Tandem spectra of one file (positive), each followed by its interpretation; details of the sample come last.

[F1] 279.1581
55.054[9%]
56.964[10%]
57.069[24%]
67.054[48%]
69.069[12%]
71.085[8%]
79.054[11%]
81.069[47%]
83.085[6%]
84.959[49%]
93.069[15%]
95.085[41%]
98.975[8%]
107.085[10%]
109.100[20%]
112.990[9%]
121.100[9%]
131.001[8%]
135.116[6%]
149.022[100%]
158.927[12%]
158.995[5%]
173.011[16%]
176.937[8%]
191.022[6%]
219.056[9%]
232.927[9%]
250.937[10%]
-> Ion formula C16H23O4+; adduct and structure open. RT 8.4 min.
Peaks:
  149.022 C8H5O3+
  135.116 C10H15+
  121.100 C9H13+
  109.100 C8H13+
  107.085 C8H11+
  95.085 C7H11+
  93.069 C7H9+
  83.085 C6H11+
  81.069 C6H9+
  79.054 C6H7+
  71.085 C5H11+
  69.069 C5H9+
  67.054 C5H7+
  57.069 C4H9+
  55.054 C4H7+

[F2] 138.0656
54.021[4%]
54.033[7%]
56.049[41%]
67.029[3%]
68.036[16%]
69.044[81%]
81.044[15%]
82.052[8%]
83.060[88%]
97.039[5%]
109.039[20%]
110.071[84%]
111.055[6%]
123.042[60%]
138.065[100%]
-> Ion formula C6H8N3O+; adduct and structure open. RT 8.4 min.
Peaks:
  138.065 C6H8N3O+ (precursor)
  123.042 C5H5N3O+•
  111.055 C5H7N2O+ (HCN lost)
  110.071 C5H8N3+ (CO lost)
  109.039 C5H5N2O+ (CH3N lost)
  97.039 C4H5N2O+ (C2H3N lost)
  83.060 C4H7N2+ (C2HNO lost)
  81.044 C4H5N2+ (C2H3NO lost)
  69.044 C3H5N2+ (C3H3NO lost)
  56.049 C3H6N+ (C3H2N2O lost)
  54.033 C3H4N+ (C3H4N2O lost)

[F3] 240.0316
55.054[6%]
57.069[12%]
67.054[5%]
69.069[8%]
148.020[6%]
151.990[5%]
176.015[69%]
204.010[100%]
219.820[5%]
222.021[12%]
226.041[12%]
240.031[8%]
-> C10H10NO4S+; most likely C10H9NO4S as [M+H]+. No structure assigned. RT 8.5 min.
Peaks:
  240.031 C10H10NO4S+ (precursor)
  222.021 C10H8NO3S+ (H2O lost)
  204.010 C10H6NO2S+ (2 H2O lost)
  176.015 C9H6NOS+ (CH2O2 + H2O lost)
  148.020 C8H6NS+ (C2H4O4 lost)
  67.054 C5H7+
  55.054 C4H7+

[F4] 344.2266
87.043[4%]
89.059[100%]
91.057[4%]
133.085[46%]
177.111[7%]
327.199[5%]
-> Best structure, with high confidence: heptaethylene glycol, OCCOCCOCCOCCOCCOCCOCCO (C14H30O8, [M+NH4]+). Likely class: Organooxygen compounds. RT 8.6 min.
Peaks:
  327.199 C14H31O8+ (NH3 lost)
  177.111 C8H17O4+
  133.085 C6H13O3+
  89.059 C4H9O2+
Possible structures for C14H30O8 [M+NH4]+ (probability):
  heptaethylene glycol, OCCOCCOCCOCCOCCOCCOCCO: 0.96
  none of these: 0.04

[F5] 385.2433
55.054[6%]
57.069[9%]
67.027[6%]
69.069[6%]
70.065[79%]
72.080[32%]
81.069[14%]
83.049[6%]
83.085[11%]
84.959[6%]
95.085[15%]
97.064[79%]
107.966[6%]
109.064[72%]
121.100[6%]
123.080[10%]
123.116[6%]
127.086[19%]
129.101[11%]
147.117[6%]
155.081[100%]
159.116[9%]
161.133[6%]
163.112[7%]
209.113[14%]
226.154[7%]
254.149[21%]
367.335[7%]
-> C18H33N4O5+; most likely C18H32N4O5 as [M+H]+. No structure assigned. Likely class: Polypeptides. RT 9.0 min.
Peaks:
  254.149 C14H22O4+•
  159.116 C12H15+
  155.081 C7H11N2O2+
  129.101 C6H13N2O+
  127.086 C6H11N2O+
  123.116 C9H15+
  123.080 C8H11O+
  121.100 C9H13+
  109.064 C7H9O+
  97.064 C6H9O+
  95.085 C7H11+
  83.085 C6H11+
  83.049 C5H7O+
  81.069 C6H9+
  72.080 C4H10N+
  70.065 C4H8N+
  69.069 C5H9+
  57.069 C4H9+
  55.054 C4H7+

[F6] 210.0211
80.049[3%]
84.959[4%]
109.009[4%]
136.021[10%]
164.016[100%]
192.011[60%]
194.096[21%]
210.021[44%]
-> C9H8NO3S+; most likely C9H7NO3S as [M+H]+. No structure assigned. RT 9.1 min.
Peaks:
  210.021 C9H8NO3S+ (precursor)
  192.011 C9H6NO2S+ (H2O lost)
  164.016 C8H6NOS+ (CH2O2 lost)
  136.021 C7H6NS+ (C2H2O3 lost)
Possible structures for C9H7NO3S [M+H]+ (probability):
  2-(2-oxo-1,3-benzothiazol-3-yl)acetic acid, O=C(O)Cn1c(=O)sc2ccccc21: 0.25
  none of these: 0.75

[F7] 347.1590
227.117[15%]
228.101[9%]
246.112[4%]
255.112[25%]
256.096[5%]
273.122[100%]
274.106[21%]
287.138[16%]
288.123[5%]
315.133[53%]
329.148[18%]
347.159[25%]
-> Ion formula C18H23N2O5+; adduct and structure open. RT 9.1 min.
Peaks:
  347.159 C18H23N2O5+ (precursor)
  329.148 C18H21N2O4+ (H2O lost)
  315.133 C17H19N2O4+ (CH4O lost)
  287.138 C16H19N2O3+ (C2H4O2 lost)
  274.106 C15H16NO4+ (C3H7NO lost)
  273.122 C15H17N2O3+ (C3H6O2 lost)
  256.096 C15H14NO3+ (C3H9NO2 lost)
  255.112 C15H15N2O2+ (C3H8O3 lost)
  228.101 C14H14NO2+
  227.117 C14H15N2O+

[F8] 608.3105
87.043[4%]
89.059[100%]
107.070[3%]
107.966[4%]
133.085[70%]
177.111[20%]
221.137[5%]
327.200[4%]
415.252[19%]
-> C24H50NO16+; most likely C24H46O16 as [M+NH4]+. No structure assigned. Likely class: Organooxygen compounds. RT 9.1 min.
Peaks:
  415.252 C18H39O10+
  221.137 C10H21O5+
  177.111 C8H17O4+
  133.085 C6H13O3+
  89.059 C4H9O2+
  87.043 C4H7O2+
Possible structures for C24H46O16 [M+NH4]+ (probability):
  O=C(O)C1OC(OCCOCCOCCOCCOCCOCCOCCOCCOCCO)C(O)C(O)C1O (in silico): 0.12
  none of these: 0.88

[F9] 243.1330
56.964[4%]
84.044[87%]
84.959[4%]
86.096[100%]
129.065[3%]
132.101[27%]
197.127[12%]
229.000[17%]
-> Ion formula C11H19N2O4+; adduct and structure open. Likely class: Carboxylic acids and derivatives. RT 9.2 min.
Peaks:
  197.127 C10H17N2O2+ (CH2O2 lost)
  132.101 C6H14NO2+
  86.096 C5H12N+
  84.044 C4H6NO+

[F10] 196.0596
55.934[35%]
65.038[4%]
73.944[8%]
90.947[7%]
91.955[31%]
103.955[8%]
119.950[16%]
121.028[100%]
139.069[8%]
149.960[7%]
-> Ion formula C9H10NO4+; adduct and structure open. RT 9.3 min.
Peaks:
  121.028 C7H5O2+ (C2H5NO2 lost)

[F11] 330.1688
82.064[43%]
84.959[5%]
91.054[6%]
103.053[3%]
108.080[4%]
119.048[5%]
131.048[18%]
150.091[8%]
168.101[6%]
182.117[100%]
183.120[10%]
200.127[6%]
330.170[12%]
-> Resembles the [M+H]+ spectrum of Cocaine (COC(=O)C1C(OC(=O)c2ccccc2)CC2CCC1N2C, m/z 304.1543); the precursor differs by +C2H2. Formula C19H23NO4, [M+H]+. The link is tentative. RT 9.5 min.
Peaks:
  330.170 C19H24NO4+ (precursor)
  182.117 C10H16NO2+
  150.091 C9H12NO+
  131.048 C9H7O+
  119.048 C8H7O+
  108.080 C7H10N+
  103.053 C8H7+
  91.054 C7H7+
  82.064 C5H8N+

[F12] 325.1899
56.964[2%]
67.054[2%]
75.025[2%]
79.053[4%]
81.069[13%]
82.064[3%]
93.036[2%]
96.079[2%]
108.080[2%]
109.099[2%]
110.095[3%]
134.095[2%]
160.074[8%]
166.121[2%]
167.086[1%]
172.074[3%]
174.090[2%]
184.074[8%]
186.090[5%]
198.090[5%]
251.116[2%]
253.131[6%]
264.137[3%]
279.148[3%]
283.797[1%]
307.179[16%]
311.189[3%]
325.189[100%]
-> Level 2: Quinidine | C20H24N2O2 | [M+H]+ | C=CC1CN2CCC1CC2C(O)c1ccnc2ccc(OC)cc12. Compound class: Alkaloids and derivatives > Cinchona alkaloids. RT 9.5 min.
Peaks:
  325.189 C20H25N2O2+ (precursor)
  307.179 C20H23N2O+ (H2O lost)
  264.137 C18H18NO+ (C2H7NO lost)
  253.131 C16H17N2O+ (C4H8O lost)
  251.116 C16H15N2O+ (C4H10O lost)
  198.090 C13H12NO+
  186.090 C12H12NO+
  184.074 C12H10NO+
  172.074 C11H10NO+
  166.121 C10H16NO+
  160.074 C10H10NO+
  134.095 C9H12N+
  110.095 C7H12N+
  81.069 C6H9+
  79.053 C6H7+

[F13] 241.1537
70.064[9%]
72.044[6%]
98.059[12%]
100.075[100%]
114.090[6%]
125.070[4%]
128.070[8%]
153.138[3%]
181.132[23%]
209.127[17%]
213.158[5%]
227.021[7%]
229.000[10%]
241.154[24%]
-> Ion formula C12H21N2O3+; adduct and structure open. Likely class: Carboxylic acids and derivatives. RT 9.8 min.
Peaks:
  241.154 C12H21N2O3+ (precursor)
  213.158 C11H21N2O2+ (CO lost)
  209.127 C11H17N2O2+ (CH4O lost)
  181.132 C10H17N2O+ (C2H4O2 lost)
  128.070 C6H10NO2+
  114.090 C6H12NO+
  100.075 C5H10NO+
  98.059 C5H8NO+
  72.044 C3H6NO+
  70.064 C4H8N+
Possible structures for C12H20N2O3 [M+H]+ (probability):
  Methylcordysinin A, COC1CCC2C(=O)NC(CC(C)C)C(=O)N12: 0.28
  Gallaecimonamide B, COC12CCCN1C(=O)C(CC(C)C)NC2=O: 0.28
  none of these: 0.44

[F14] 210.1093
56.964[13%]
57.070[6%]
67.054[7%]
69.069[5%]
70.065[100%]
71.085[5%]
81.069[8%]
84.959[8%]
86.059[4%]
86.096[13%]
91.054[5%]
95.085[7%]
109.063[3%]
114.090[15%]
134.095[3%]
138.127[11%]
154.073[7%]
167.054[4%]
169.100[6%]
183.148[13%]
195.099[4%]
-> Ion formula C9H17NNaO3+; adduct and structure open. This ion alone may not settle the call. RT 10.1 min.
Peaks:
  114.090 C6H12NO+ (C3H5NaO2 lost)
  95.085 C7H11+
  91.054 C7H7+
  86.096 C5H12N+
  86.059 C4H8NO+
  81.069 C6H9+
  71.085 C5H11+
  70.065 C4H8N+
  69.069 C5H9+
  67.054 C5H7+
  57.070 C4H9+

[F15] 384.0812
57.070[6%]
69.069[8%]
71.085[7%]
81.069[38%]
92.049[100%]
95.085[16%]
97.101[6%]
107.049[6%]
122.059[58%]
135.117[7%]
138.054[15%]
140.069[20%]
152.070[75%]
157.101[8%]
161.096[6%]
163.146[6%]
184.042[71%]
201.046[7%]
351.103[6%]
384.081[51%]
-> Level 4: C16H15F2N3O4S | [M+H]+. RT 10.2 min.
Peaks:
  384.081 C16H16F2N3O4S+ (precursor)
  140.069 C7H10NO2+
  122.059 C7H8NO+
  97.101 C7H13+
  95.085 C7H11+
  92.049 C6H6N+
  81.069 C6H9+
  71.085 C5H11+
  69.069 C5H9+
  57.070 C4H9+

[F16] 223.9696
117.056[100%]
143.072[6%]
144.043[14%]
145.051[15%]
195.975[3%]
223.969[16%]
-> C9H7BrNO+; most likely C9H6BrNO as [M+H]+. No structure assigned. RT 10.3 min.
Peaks:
  223.969 C9H7BrNO+ (precursor)
  145.051 C9H7NO+•
  144.043 C9H6NO+ (HBr lost)
  117.056 C8H7N+•

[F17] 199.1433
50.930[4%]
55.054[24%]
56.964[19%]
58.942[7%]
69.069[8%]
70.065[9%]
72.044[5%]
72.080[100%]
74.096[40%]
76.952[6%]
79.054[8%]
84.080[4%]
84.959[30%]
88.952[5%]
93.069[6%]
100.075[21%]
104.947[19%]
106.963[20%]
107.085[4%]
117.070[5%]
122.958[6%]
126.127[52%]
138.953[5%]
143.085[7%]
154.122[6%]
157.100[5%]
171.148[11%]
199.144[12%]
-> Ion formula C10H19N2O2+; adduct and structure open. RT 10.4 min.
Peaks:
  199.144 C10H19N2O2+ (precursor)
  171.148 C9H19N2O+ (CO lost)
  154.122 C9H16NO+ (CH3NO lost)
  126.127 C8H16N+ (C2H3NO2 lost)
  107.085 C8H11+ (C2H8N2O2 lost)
  100.075 C5H10NO+ (C5H9NO lost)
  93.069 C7H9+
  84.080 C5H10N+
  79.054 C6H7+
  74.096 C4H12N+
  72.080 C4H10N+
  72.044 C3H6NO+
  70.065 C4H8N+
  69.069 C5H9+
  55.054 C4H7+
Possible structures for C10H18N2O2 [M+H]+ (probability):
  3,6-Diisopropylpiperazine-2,5-dione, CC(C)C1NC(=O)C(C(C)C)NC1=O: 0.11
  none of these: 0.89

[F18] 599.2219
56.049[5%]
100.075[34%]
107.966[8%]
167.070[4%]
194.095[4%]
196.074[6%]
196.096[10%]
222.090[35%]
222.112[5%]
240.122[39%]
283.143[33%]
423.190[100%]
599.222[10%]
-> C30H35N2O11+; most likely C30H34N2O11 as [M+H]+. No structure assigned. RT 10.6 min.
Peaks:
  599.222 C30H35N2O11+ (precursor)
  423.190 C24H27N2O5+
  283.143 C17H19N2O2+
  240.122 C12H18NO4+
  222.112 C12H16NO3+
  222.090 C15H12NO+
  196.096 C10H14NO3+
  196.074 C13H10NO+
  194.095 C14H12N+
  100.075 C5H10NO+
  56.049 C3H6N+
Possible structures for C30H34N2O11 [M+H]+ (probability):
  COc1cc(OC2OC(C(=O)O)C(O)C(O)C2O)ccc1OCCNCC(O)COc1cccc2[nH]c3ccccc3c12 (in silico): 0.05
  COc1ccc(OC2OC(C(=O)O)C(O)C(O)C2O)cc1OCCNCC(O)COc1cccc2[nH]c3ccccc3c12 (in silico): 0.03
  COc1ccc(O)cc1OCCNCC(COc1cccc2[nH]c3ccccc3c12)OC1OC(C(=O)O)C(O)C(O)C1O (in silico): 0.03
  none of these: 0.89

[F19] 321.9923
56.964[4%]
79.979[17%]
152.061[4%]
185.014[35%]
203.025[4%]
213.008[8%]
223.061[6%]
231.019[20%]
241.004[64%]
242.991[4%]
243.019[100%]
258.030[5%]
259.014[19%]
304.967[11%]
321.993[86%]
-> C14H9ClNO4S+; most likely C14H8ClNO4S as [M+H]+. No structure assigned. Likely class: Anthracenes. RT 10.6 min.
Peaks:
  321.993 C14H9ClNO4S+ (precursor)
  259.014 C14H8ClO3+ (HNOS lost)
  258.030 C14H9ClNO2+ (O2S lost)
  243.019 C14H8ClO2+ (HNO2S lost)
  231.019 C13H8ClO2+ (CHNO2S lost)
  213.008 C13H6ClO+
  203.025 C12H8ClO+
  185.014 C12H6Cl+
Possible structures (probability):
  NS(=O)(=O)c1cc2c(cc1Cl)C(=O)c1ccccc1C2=O as [M+H]+ (in silico): 0.17
  2-(4-chloro-3-sulfamoylbenzoyl)benzoic acid, NS(=O)(=O)c1cc(C(=O)c2ccccc2C(=O)O)ccc1Cl as [M+H-H2O]+: 0.06
  none of these: 0.77

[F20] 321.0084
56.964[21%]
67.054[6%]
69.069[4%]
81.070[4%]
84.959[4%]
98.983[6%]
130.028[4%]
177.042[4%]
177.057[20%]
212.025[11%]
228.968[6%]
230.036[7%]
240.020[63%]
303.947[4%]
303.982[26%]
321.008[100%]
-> Ion formula C14H10ClN2O3S+; adduct and structure open. Likely class: Isoindoles and derivatives. RT 10.6 min.
Peaks:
  321.008 C14H10ClN2O3S+ (precursor)
  240.020 C14H7ClNO+ (H3NO2S lost)
  230.036 C13H9ClNO+ (CHNO2S lost)
  212.025 C13H7ClN+
  177.057 C13H7N+•
Possible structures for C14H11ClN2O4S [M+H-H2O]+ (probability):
  chlorthalidone, NS(=O)(=O)c1cc(C2(O)NC(=O)c3ccccc32)ccc1Cl: 0.30
  none of these: 0.70

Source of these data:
Organism or sample type: Homo sapiens
Mass spectrometer: Orbitrap Fusion Lumos
Preparation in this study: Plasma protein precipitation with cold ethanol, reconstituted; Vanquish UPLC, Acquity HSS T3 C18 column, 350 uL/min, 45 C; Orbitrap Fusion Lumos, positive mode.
This injection: group: suite 1 material B; extract: cold ethanol protein precipitation; method: C18 HSS T3, positive mode; material: plasma (NIST RM 8231 suite)
Dataset: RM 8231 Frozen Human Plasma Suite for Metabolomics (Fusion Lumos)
